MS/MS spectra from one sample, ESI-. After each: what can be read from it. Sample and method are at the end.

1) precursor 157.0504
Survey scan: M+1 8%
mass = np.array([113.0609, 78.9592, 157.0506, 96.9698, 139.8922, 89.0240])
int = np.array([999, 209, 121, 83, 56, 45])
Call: C7H9O4-; most likely C7H10O4 as [M-H]-. No structure assigned. (p = 0.99). tR 4.8 min. Energy setting: 60.
Annotated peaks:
  157.0506 C7H9O4- (precursor)
  113.0609 C6H9O2-
  89.0240 C3H5O3-

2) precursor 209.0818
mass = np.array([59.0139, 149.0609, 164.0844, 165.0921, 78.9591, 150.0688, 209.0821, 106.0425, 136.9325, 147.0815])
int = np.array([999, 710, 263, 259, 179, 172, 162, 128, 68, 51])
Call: The ion is C11H13O4-. (p = 1.00). tR 4.9 min. Energy setting: 60.
Annotated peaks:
  209.0821 C11H13O4- (precursor)
  165.0921 C10H13O2-
  164.0844 C10H12O2-•
  150.0688 C9H10O2-•
  149.0609 C9H9O2-
  147.0815 C10H11O-
  106.0425 C7H6O-•
  59.0139 C2H3O2-

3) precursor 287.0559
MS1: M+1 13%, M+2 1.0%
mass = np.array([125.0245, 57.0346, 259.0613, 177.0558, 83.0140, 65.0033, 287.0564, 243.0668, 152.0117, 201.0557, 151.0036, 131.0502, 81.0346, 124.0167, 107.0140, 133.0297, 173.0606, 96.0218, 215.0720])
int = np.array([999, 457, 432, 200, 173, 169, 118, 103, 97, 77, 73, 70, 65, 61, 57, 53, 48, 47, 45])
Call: C15H12O6, seen as [M-H]-. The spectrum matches Dihydrokaempferol, c1(O)ccc(C2Oc3cc(O)cc(O)c3C(=O)C2O)cc1 (MSI level 2). The spectrum does not separate it from Maesopsin (O=C1c2c(O)cc(O)cc2OC1(O)Cc1ccc(O)cc1). Belongs to Flavonoids. tR 5.0 min. Energy setting: 60.
Annotated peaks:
  287.0564 C15H11O6- (precursor)
  259.0613 C14H11O5-
  243.0668 C14H11O4-
  215.0720 C13H11O3-
  201.0557 C12H9O3-
  173.0606 C11H9O2-
  133.0297 C8H5O2-
  131.0502 C9H7O-
  125.0245 C6H5O3-
  83.0140 C4H3O2-
  81.0346 C5H5O-
  65.0033 C4HO-
  57.0346 C3H5O-

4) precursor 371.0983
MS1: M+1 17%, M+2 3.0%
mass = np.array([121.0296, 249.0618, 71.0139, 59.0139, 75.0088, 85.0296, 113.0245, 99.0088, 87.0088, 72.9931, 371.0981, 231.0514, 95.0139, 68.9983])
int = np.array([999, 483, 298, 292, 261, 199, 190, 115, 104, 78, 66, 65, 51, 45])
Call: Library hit: 6-(3-benzoyloxy-2-hydroxypropoxy)-3,4,5-trihydroxyoxane-2-carboxylic acid; C16H20O10; [M-H]-; O=C(OCC(O)COC1OC(C(=O)O)C(O)C(O)C1O)c1ccccc1. Regioisomers cannot be ruled out by MS2. (Organic oxygen compounds / Organooxygen compounds). tR 5.2 min. Energy setting: 60.
Annotated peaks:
  371.0981 C16H19O10- (precursor)
  249.0618 C9H13O8-
  231.0514 C9H11O7-
  121.0296 C7H5O2-
  113.0245 C5H5O3-
  99.0088 C4H3O3-
  95.0139 C5H3O2-
  87.0088 C3H3O3-
  85.0296 C4H5O2-
  75.0088 C2H3O3-
  72.9931 C2HO3-
  71.0139 C3H3O2-
  68.9983 C3HO2-
  59.0139 C2H3O2-

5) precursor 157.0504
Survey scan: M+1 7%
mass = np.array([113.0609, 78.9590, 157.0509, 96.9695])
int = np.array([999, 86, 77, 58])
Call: C7H9O4-; most likely C7H10O4 as [M-H]-. No structure assigned. (p = 0.99). tR 5.5 min. Energy setting: 60.
Annotated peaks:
  157.0509 C7H9O4- (precursor)
  113.0609 C6H9O2-

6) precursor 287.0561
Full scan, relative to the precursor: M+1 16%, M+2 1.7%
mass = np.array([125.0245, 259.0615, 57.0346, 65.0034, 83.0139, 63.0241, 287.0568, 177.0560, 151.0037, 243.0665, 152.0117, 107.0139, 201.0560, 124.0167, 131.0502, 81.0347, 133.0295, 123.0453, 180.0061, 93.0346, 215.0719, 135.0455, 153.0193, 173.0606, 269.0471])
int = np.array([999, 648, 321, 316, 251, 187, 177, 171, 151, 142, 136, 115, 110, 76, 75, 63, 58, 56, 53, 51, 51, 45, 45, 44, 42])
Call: [M-H]- of Dihydrokaempferol (C15H12O6); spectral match. O=C1c2c(O)cc(O)cc2OC(c2ccc(O)cc2)C1O. Class: Phenylpropanoids and polyketides / Flavonoids. tR 5.8 min. Energy setting: 60.
Annotated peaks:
  287.0568 C15H11O6- (precursor)
  259.0615 C14H11O5-
  243.0665 C14H11O4-
  215.0719 C13H11O3-
  201.0560 C12H9O3-
  173.0606 C11H9O2-
  153.0193 C7H5O4-
  152.0117 C7H4O4-•
  135.0455 C8H7O2-
  133.0295 C8H5O2-
  131.0502 C9H7O-
  125.0245 C6H5O3-
  123.0453 C7H7O2-
  93.0346 C6H5O- (piece *c1ccc(O)cc1)
  83.0139 C4H3O2-
  81.0347 C5H5O-
  65.0034 C4HO-
  63.0241 C5H3-
  57.0346 C3H5O-

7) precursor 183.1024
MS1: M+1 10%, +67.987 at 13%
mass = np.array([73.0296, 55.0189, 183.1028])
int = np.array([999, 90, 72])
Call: The ion is C10H15O3-. (p = 1.00). tR 7.1 min. Energy setting: 60.
Annotated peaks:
  183.1028 C10H15O3- (precursor)
  73.0296 C3H5O2-
  55.0189 C3H3O-

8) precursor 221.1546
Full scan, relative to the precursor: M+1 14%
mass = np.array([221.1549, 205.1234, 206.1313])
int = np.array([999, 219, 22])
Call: C14H21O2-; most likely C14H22O2 as [M-H]-. No structure assigned. (p = 0.96). tR 9.6 min. Energy setting: 60.
Candidates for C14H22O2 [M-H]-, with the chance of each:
  2,5-Di-tert-butylhydroquinone, CC(C)(C)c1cc(O)c(C(C)(C)C)cc1O 21%
  2,6-Di-tert-butylhydroquinone, CC(C)(C)c1cc(O)cc(C(C)(C)C)c1O 11%
  other 68%
Annotated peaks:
  221.1549 C14H21O2- (precursor)
  206.1313 C13H18O2-•
  205.1234 C13H17O2-

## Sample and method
Organism or sample type: Quercus ilex
MS platform: Thermo Q Exactive Orbitrap
Treatment: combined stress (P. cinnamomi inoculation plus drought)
Method: negative mode
Time: day 12
Material: leaf
Sample: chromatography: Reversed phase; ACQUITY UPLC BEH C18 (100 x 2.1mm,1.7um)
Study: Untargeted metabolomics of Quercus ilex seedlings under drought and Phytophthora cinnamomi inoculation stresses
